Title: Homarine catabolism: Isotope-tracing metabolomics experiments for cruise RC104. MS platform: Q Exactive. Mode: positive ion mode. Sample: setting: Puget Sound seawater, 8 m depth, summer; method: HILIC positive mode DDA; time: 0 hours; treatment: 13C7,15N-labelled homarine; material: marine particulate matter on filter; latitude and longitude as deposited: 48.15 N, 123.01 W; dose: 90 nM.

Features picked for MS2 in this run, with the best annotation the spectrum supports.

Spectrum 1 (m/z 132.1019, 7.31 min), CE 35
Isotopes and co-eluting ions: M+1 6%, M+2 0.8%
132.1020 [1000] [C6H14NO2+ precursor] / 86.0970 [25] [C5H12N+ (loss of CH2O2)] / 59.0737 [168] / 58.0659 [164] [C3H8N+ (loss of C3H6O2)]
Call: Ion formula C6H14NO2+; adduct and structure open.
Chance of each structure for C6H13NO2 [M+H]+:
  Alanine betaine, CC(C(=O)[O-])[N+](C)(C)C 27%
  none of these 73%

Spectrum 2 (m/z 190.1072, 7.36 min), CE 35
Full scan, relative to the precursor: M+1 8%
190.1073 [430] [C8H16NO4+ precursor] / 172.0966 [24] / 116.0708 [1000] [C5H10NO2+ (loss of C3H6O2)] / 98.0605 [408] [C5H8NO+ (loss of C3H8O3)] / 70.0658 [36] / 58.0659 [20]
Call: Ion formula C8H16NO4+; adduct and structure open. Class: Carboxylic acids and derivatives.

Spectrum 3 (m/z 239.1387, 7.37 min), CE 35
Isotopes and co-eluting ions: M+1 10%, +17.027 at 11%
239.1388 [1000] [C12H19N2O3+ precursor] / 221.1283 [221] [C12H17N2O2+ (loss of H2O)] / 212.1281 [165] [C11H18NO3+ (loss of HCN)] / 194.1175 [51] [C11H16NO2+ (loss of CH3NO)] / 193.1336 [835] [C11H17N2O+ (loss of CH2O2)] / 176.1070 [130] [C11H14NO+ (loss of CH5NO2)] / 166.1227 [76] [C10H16NO+ (loss of C2H3NO2)] / 165.1387 [136] [C10H17N2+ (loss of C2H2O3)] / 164.1071 [82] [C10H14NO+ (loss of C2H5NO2)] / 149.0958 [32] / 148.1120 [103] [C10H14N+ (loss of C2H5NO3)] / 128.0708 [20] / 124.1120 [20] / 110.0604 [39] [C6H8NO+ (loss of C6H11NO2)] / 84.0812 [21] / 56.0503 [175] [C3H6N+ (loss of C9H13NO3)]
Call: Ion formula C12H19N2O3+; adduct and structure open.
Chance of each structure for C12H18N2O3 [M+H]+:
  O=C(O)C1C2CNCC(C2)C2CCCC(=O)N21 4%
  2-amino-6-(2-formyl-5-methylpyrrol-1-yl)hexanoic acid, Cc1ccc(C=O)n1CCCCC(N)C(=O)O (in silico) 4%
  O=C(O)C1CC2(CN1)CC1(CCCC1)NC2=O 3%
  none of these 89%

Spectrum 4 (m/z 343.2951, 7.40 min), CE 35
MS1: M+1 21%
343.2943 [26] [C19H39N2O3+ precursor] / 240.2320 [1000] [C15H30NO+ (loss of C4H9NO2)] / 183.1739 [46] [C12H23O+ (loss of C7H16N2O2)] / 163.0753 [21] / 109.1012 [32] / 105.0336 [22] / 95.0860 [28] / 71.0861 [29] / 57.0706 [42] [C4H9+]
Call: Ion formula C19H39N2O3+; adduct and structure open. Class: Carboxylic acids and derivatives.

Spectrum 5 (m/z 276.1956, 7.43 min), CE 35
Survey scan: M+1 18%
276.1956 [392] [C17H26NO2+ precursor] / 259.1691 [47] [C17H23O2+ (loss of NH3)] / 234.1851 [1000] [C15H24NO+ (loss of C2H2O)] / 233.1900 [132] [C16H25O+ (loss of HNCO)] / 220.1332 [51] [C13H18NO2+ (loss of C4H8)] / 217.1586 [63] [C15H21O+ (loss of C2H5NO)] / 203.1068 [42] [C13H15O2+ (loss of C4H11N)] / 178.1225 [26] / 177.1275 [96] [C12H17O+ (loss of C5H9NO)] / 163.1118 [33] / 161.0961 [138] [C11H13O+ (loss of C6H13NO)] / 57.0707 [146] [C4H9+]
Call: Ion formula C17H26NO2+; adduct and structure open.
Chance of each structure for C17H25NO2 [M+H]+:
  CC(C)(C)c1cc(C2CC(=O)N2)cc(C(C)(C)C)c1O (in silico) 10%
  3-(3,5-ditert-butyl-2-hydroxyphenyl)prop-2-enamide, CC(C)(C)c1cc(C=CC(N)=O)c(O)c(C(C)(C)C)c1 3%
  none of these 87%

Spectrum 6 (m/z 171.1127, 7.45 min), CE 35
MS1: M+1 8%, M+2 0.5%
171.1128 [1000] [C8H15N2O2+ precursor] / 154.0863 [19] / 125.1075 [562] [C7H13N2+ (loss of CH2O2)] / 108.0812 [15] / 89.0715 [38] [C3H9N2O+ (loss of C5H6O)] / 72.0451 [25] [C3H6NO+ (loss of C5H9NO)]
Call: Likely formula C8H14N2O2 ([M+H]+, ion C8H15N2O2+). Class: Carboxylic acids and derivatives.
Chance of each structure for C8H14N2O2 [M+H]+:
  CC1=NCCCCC(C(=O)O)N1 5%
  2-amino-4-(3,4-dihydro-2H-pyrrol-5-yl)butanoic acid, NC(CCC1=NCCC1)C(=O)O 5%
  none of these 90%

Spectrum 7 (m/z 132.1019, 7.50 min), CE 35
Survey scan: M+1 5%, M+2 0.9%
132.1020 [1000] [C6H14NO2+ precursor] / 86.0970 [265] [C5H12N+ (loss of CH2O2)] / 59.0737 [171] / 58.0659 [163] [C3H8N+ (loss of C3H6O2)]
Call: Ion formula C6H14NO2+; adduct and structure open.
Chance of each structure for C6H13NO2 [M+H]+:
  Alanine betaine, CC(C(=O)[O-])[N+](C)(C)C 27%
  none of these 73%

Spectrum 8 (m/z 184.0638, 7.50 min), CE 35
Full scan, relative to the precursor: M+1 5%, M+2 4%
184.0639 [800] [C5H14NO4S+ precursor] / 104.1074 [1000] [C5H14NO+ (loss of SO3)] / 86.0970 [36]
Call: Ion formula C5H14NO4S+; adduct and structure open.

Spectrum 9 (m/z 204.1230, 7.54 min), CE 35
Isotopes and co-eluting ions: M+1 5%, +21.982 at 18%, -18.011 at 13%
204.1231 [508] [C9H18NO4+ precursor] / 180.9399 [23] / 162.9290 [30] / 151.0751 [21] / 145.0495 [155] [C6H9O4+ (loss of C3H9N)] / 144.1015 [24] / 136.9498 [31] / 85.0290 [1000] [C4H5O2+ (loss of C5H13NO2)] / 60.0815 [158] [C3H10N+ (loss of C6H8O4)]
Call: Ion formula C9H18NO4+; adduct and structure open. Class: Carboxylic acids and derivatives.

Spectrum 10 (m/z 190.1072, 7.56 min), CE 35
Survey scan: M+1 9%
190.1074 [422] [C8H16NO4+ precursor] / 172.0968 [25] / 149.0235 [24] / 116.0708 [1000] [C5H10NO2+ (loss of C3H6O2)] / 98.0605 [418] [C5H8NO+ (loss of C3H8O3)] / 70.0658 [43] [C4H8N+ (loss of C4H8O4)] / 58.0659 [64] [C3H8N+ (loss of C5H8O4)]
Call: Ion formula C8H16NO4+; adduct and structure open. Class: Carboxylic acids and derivatives.

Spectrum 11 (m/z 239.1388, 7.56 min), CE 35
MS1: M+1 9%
239.1389 [1000] [C12H19N2O3+ precursor] / 221.1283 [188] [C12H17N2O2+ (loss of H2O)] / 219.7825 [30] / 216.0058 [19] / 215.9721 [31] / 212.1281 [143] [C11H18NO3+ (loss of HCN)] / 211.0000 [28] / 194.1175 [59] [C11H16NO2+ (loss of CH3NO)] / 193.1335 [820] [C11H17N2O+ (loss of CH2O2)] / 192.9894 [24] / 176.1069 [117] [C11H14NO+ (loss of CH5NO2)] / 166.1226 [66] [C10H16NO+ (loss of C2H3NO2)] / 165.1386 [134] [C10H17N2+ (loss of C2H2O3)] / 164.1071 [62] [C10H14NO+ (loss of C2H5NO2)] / 149.0960 [26] / 148.1121 [80] [C10H14N+ (loss of C2H5NO3)] / 136.1121 [22] / 124.1120 [22] / 110.0602 [39] [C6H8NO+ (loss of C6H11NO2)] / 89.0601 [17] / 56.0503 [166] [C3H6N+ (loss of C9H13NO3)]
Call: Ion formula C12H19N2O3+; adduct and structure open.
Chance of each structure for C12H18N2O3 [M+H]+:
  O=C(O)C1C2CNCC(C2)C2CCCC(=O)N21 4%
  2-amino-6-(2-formyl-5-methylpyrrol-1-yl)hexanoic acid, Cc1ccc(C=O)n1CCCCC(N)C(=O)O (in silico) 4%
  O=C(O)C1CC2(CN1)CC1(CCCC1)NC2=O 3%
  none of these 89%

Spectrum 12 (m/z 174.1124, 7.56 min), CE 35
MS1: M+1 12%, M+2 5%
174.1124 [1000] [C8H16NO3+ precursor] / 149.9089 [7] / 146.0966 [6] / 128.1311 [20] / 128.1070 [26] [C7H14NO+ (loss of CH2O2)] / 112.1123 [12] [C7H14N+ (loss of CH2O3)] / 102.0917 [48] [C5H12NO+ (loss of C3H4O2)] / 86.0969 [9] [C5H12N+ (loss of C3H4O3)] / 70.0656 [8] [C4H8N+ (loss of C4H8O3)] / 58.0659 [7] [C3H8N+ (loss of C5H8O3)]
Call: Ion formula C8H16NO3+; adduct and structure open.
